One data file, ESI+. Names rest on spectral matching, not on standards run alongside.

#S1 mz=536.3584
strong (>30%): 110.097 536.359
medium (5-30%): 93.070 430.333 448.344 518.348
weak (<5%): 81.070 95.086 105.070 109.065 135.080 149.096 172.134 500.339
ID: Composition C30H50NO7+; not identified further. Observed at 442 s.
Peak assignments: 536.359 C30H50NO7+ (precursor); 518.348 C30H48NO6+ (H2O lost); 500.339 C30H46NO5+ (2 H2O lost); 448.344 C27H46NO4+ (C3H4O3 lost); 430.333 C27H44NO3+; 172.134 C9H18NO2+; 149.096 C10H13O+; 135.080 C9H11O+; 110.097 C7H12N+; 109.065 C7H9O+; 105.070 C8H9+; 95.086 C7H11+; 93.070 C7H9+; 81.070 C6H9+

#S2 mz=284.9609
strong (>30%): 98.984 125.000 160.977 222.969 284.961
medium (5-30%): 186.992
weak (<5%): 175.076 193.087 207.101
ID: Tris(2-chloroethyl) phosphate, C6H12Cl3O4P, [M+H]+, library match (level 2). SMILES O=P(OCCCl)(OCCCl)OCCCl. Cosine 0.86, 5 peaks. Observed at 447 s.

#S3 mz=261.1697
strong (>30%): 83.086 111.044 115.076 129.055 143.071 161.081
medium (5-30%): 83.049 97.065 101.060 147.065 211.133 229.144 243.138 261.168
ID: C13H25O5+; most likely C13H24O5 as [M+H]+. No structure assigned. Observed at 436 s.
Peak assignments: 261.168 C13H25O5+ (precursor); 229.144 C12H21O4+ (CH4O lost); 211.133 C12H19O3+ (CH6O2 lost); 161.081 C7H13O4+; 147.065 C6H11O4+; 143.071 C7H11O3+; 129.055 C6H9O3+; 115.076 C6H11O2+; 111.044 C6H7O2+; 101.060 C5H9O2+; 97.065 C6H9O+; 83.086 C6H11+; 83.049 C5H7O+
Structure candidates for C13H24O5 [M+H]+, most likely first: 6-O-(6-hydroxyhexyl) 1-O-methyl hexanedioate, COC(=O)CCCCC(=O)OCCCCCCO: 0.10; none of these: 0.90

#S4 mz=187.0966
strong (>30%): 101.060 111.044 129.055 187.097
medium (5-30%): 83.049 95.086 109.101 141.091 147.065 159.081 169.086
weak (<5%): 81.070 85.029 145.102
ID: Composition C9H15O4+; not identified further. Observed at 445 s.
Peak assignments: 187.097 C9H15O4+ (precursor); 169.086 C9H13O3+ (H2O lost); 147.065 C6H11O4+ (C3H4 lost); 141.091 C8H13O2+ (CH2O2 lost); 129.055 C6H9O3+ (C3H6O lost); 111.044 C6H7O2+ (C3H8O2 lost); 109.101 C8H13+ (CH2O4 lost); 101.060 C5H9O2+ (C4H6O2 lost); 95.086 C7H11+ (C2H4O4 lost); 83.049 C5H7O+

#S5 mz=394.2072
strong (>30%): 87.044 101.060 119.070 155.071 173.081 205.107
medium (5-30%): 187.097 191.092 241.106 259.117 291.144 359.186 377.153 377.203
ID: C17H32NO9+; most likely C17H28O9 as [M+NH4]+. No structure assigned. Observed at 451 s.
Peak assignments: 291.144 C13H23O7+; 259.117 C12H19O6+; 205.107 C9H17O5+; 191.092 C8H15O5+; 187.097 C9H15O4+; 173.081 C8H13O4+; 155.071 C8H11O3+; 119.070 C5H11O3+; 101.060 C5H9O2+; 87.044 C4H7O2+

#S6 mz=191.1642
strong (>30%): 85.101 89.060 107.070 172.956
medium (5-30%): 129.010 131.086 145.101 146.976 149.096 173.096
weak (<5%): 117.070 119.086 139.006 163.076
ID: C10H23O3+; most likely C10H22O3 as [M+H]+. No structure assigned. Class: Organooxygen compounds. Observed at 447 s.
Peak assignments: 107.070 C4H11O3+ (C6H12 lost); 89.060 C4H9O2+; 85.101 C6H13+
Structure candidates for C10H22O3 [M+H]+, most likely first: 2-[2-(Hexyloxy)ethoxy]ethanol, CCCCCCOCCOCCO: 0.28; 2-[2-(3-methylpentoxy)ethoxy]ethanol, CCC(C)CCOCCOCCO: 0.04; none of these: 0.68

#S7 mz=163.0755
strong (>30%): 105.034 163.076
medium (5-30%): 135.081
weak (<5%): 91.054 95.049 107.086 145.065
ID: Composition C10H11O2+; not identified further. Observed at 447 s.
Peak assignments: 163.076 C10H11O2+ (precursor); 135.081 C9H11O+ (CO lost); 105.034 C7H5O+ (C3H6O lost); 95.049 C6H7O+ (C4H4O lost)

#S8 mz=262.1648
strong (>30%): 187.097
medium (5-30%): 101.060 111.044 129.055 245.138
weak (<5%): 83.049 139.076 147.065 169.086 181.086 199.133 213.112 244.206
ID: C12H24NO5+; most likely C12H20O5 as [M+NH4]+. No structure assigned. Observed at 445 s.
Peak assignments: 245.138 C12H21O5+ (NH3 lost); 187.097 C9H15O4+ (C3H9NO lost); 129.055 C6H9O3+; 111.044 C6H7O2+; 101.060 C5H9O2+

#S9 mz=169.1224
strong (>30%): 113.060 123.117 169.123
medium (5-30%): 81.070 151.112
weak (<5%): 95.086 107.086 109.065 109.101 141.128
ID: C10H17O2+; most likely C10H16O2 as [M+H]+. No structure assigned. Observed at 446 s.
Peak assignments: 169.123 C10H17O2+ (precursor); 151.112 C10H15O+ (H2O lost); 123.117 C9H15+ (CH2O2 lost); 113.060 C6H9O2+ (C4H8 lost); 109.101 C8H13+ (C2H4O2 lost); 109.065 C7H9O+ (C3H8O lost); 107.086 C8H11+ (C2H6O2 lost); 95.086 C7H11+ (C3H6O2 lost); 81.070 C6H9+ (C4H8O2 lost)
Structure candidates for C10H16O2 [M+H]+, most likely first: 2-hydroxy-3-(2-methylbutyl)cyclopent-2-en-1-one, CCC(C)CC1=C(O)C(=O)CC1: 0.23; 2-hydroxy-3-(3-methylbutyl)cyclopent-2-en-1-one, CC(C)CCC1=C(O)C(=O)CC1: 0.04; 2-hydroxy-3-pentylcyclopent-2-en-1-one, CCCCCC1=C(O)C(=O)CC1: 0.03; none of these: 0.70

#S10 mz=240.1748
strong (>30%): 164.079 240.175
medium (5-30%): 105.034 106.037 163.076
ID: Not annotated. Observed at 451 s.

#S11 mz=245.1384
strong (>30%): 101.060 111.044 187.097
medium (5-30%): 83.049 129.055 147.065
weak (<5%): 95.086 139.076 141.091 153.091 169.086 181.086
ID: Composition C12H21O5+; not identified further. Observed at 444 s.
Peak assignments: 187.097 C9H15O4+ (C3H6O lost); 147.065 C6H11O4+ (C6H10O lost); 129.055 C6H9O3+; 111.044 C6H7O2+; 101.060 C5H9O2+; 83.049 C5H7O+

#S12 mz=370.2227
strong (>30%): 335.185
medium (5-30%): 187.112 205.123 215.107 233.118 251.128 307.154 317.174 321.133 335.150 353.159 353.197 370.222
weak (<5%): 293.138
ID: C19H32NO6+; most likely C19H28O6 as [M+NH4]+. No structure assigned. Observed at 448 s.
Peak assignments: 370.222 C19H32NO6+ (precursor); 353.197 C19H29O6+ (NH3 lost); 335.185 C19H27O5+ (H2O + NH3 lost); 317.174 C19H25O4+ (2 H2O + NH3 lost); 307.154 C17H23O5+ (C2H9NO lost); 293.138 C16H21O5+ (C3H11NO lost); 251.128 C14H19O4+; 205.123 C13H17O2+; 187.112 C13H15O+

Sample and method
Source given for the study: environmental samples
Mass spectrometer: Q-Exactive
Preparation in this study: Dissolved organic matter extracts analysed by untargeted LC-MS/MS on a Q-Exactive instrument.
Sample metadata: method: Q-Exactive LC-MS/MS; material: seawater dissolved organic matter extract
Project: DOM Scripps Pier - 02162016
